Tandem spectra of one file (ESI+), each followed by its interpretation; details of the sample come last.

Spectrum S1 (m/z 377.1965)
strong (>30%): 81.0701 [C6H9+] 93.0700 [C7H9+] 95.0857 [C7H11+] 105.0701 [C8H9+] 107.0857 [C8H11+] 109.1015 [C8H13+] 119.0856 [C9H11+] 121.1013 [C9H13+] 133.1014 [C10H13+] 157.1013 [C12H13+] 159.1173 [C12H15+] 183.1383 [C11H19O2+] 238.2169 274.1937 [C18H26O2+•] 299.1647 [C19H23O3+ (C2H6O3 lost)] 313.1806 [C20H25O3+ (CH2O2 + H2O lost)] 359.1862 [C21H27O5+ (H2O lost)] 377.1952 [C21H29O6+ (precursor)]
Interpretation: Ion formula C21H29O6+; adduct and structure open. Elutes at 8.8 min.

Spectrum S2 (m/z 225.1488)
strong (>30%): 107.0857 [C8H11+] 149.0964 [C10H13O+ (C3H8O2 lost)] 207.1382 [C13H19O2+ (H2O lost)] 225.1485 [C13H21O3+ (precursor)]
medium (5-30%): 95.0857 [C7H11+] 105.0701 [C8H9+] 109.0649 [C7H9O+] 109.1014 [C8H13+] 119.0857 [C9H11+] 121.1013 [C9H13+] 123.0806 [C8H11O+] 123.1171 [C9H15+] 147.1171 [C11H15+ (C2H6O3 lost)] 161.1329 [C12H17+ (CH2O2 + H2O lost)] 165.0911 [C10H13O2+ (C3H8O lost)] 165.1277 [C11H17O+ (C2H4O2 lost)] 189.1276 [C13H17O+ (2 H2O lost)] 193.0860
Interpretation: Likely formula C13H20O3 ([M+H]+, ion C13H21O3+). Elutes at 8.8 min.

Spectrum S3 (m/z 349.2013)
strong (>30%): 95.0857 [C7H11+] 105.0699 [C8H9+] 107.0858 [C8H11+] 109.1014 [C8H13+] 119.0858 [C9H11+] 121.1013 [C9H13+] 133.1014 [C10H13+] 135.0805 [C9H11O+] 145.1013 [C11H13+] 159.1171 [C12H15+] 161.0964 [C11H13O+] 225.1854 [C14H25O2+] 271.1694 [C18H23O2+ (C2H6O3 lost)] 285.1853 [C19H25O2+ (CH2O2 + H2O lost)] 303.1957 [C19H27O3+ (CH2O2 lost)] 313.1803 [C20H25O3+ (2 H2O lost)] 331.1909 [C20H27O4+ (H2O lost)] 349.2003 [C20H29O5+ (precursor)]
Interpretation: Likely formula C20H28O5 ([M+H]+, ion C20H29O5+). Elutes at 8.8 min.
Possible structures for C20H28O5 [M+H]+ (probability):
  Tricholomalide A, C=C1COC2C3C(=O)CC(C(C)C)C3(C)CC3OC(=O)CC3(C)C12O (0.19)
  something else (0.81)

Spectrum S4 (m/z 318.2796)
strong (>30%): 91.0543 [C7H7+] 318.2797 [C21H36NO+ (precursor)]
medium (5-30%): 113.0962 [C7H13O+] 183.1746 [C12H23O+] 226.2169 [C14H28NO+ (C7H8 lost)]
weak (<5%): 85.1014 [C6H13+] 95.0856
Interpretation: Ion formula C21H36NO+; adduct and structure open. Elutes at 8.8 min.

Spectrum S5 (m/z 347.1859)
strong (>30%): 95.0856 [C7H11+] 107.0856 [C8H11+] 119.0857 [C9H11+] 121.1012 [C9H13+] 241.1803 283.1700 [C19H23O2+ (CH2O2 + H2O lost)] 301.1802 [C19H25O3+ (CH2O2 lost)] 311.1644 [C20H23O3+ (2 H2O lost)] 315.1673 329.1752 [C20H25O4+ (H2O lost)] 347.1846 [C20H27O5+ (precursor)]
medium (5-30%): 81.0702 [C6H9+] 93.0698 [C7H9+] 105.0701 [C8H9+] 109.1012 [C8H13+] 159.1170 [C12H15+] 171.1171 [C13H15+] 269.1541 [C18H21O2+ (C2H6O3 lost)]
Interpretation: Ion formula C20H27O5+; adduct and structure open. Elutes at 8.8 min.

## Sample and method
Source given for the study: environmental samples
Acquired on: Q Exactive
Preparation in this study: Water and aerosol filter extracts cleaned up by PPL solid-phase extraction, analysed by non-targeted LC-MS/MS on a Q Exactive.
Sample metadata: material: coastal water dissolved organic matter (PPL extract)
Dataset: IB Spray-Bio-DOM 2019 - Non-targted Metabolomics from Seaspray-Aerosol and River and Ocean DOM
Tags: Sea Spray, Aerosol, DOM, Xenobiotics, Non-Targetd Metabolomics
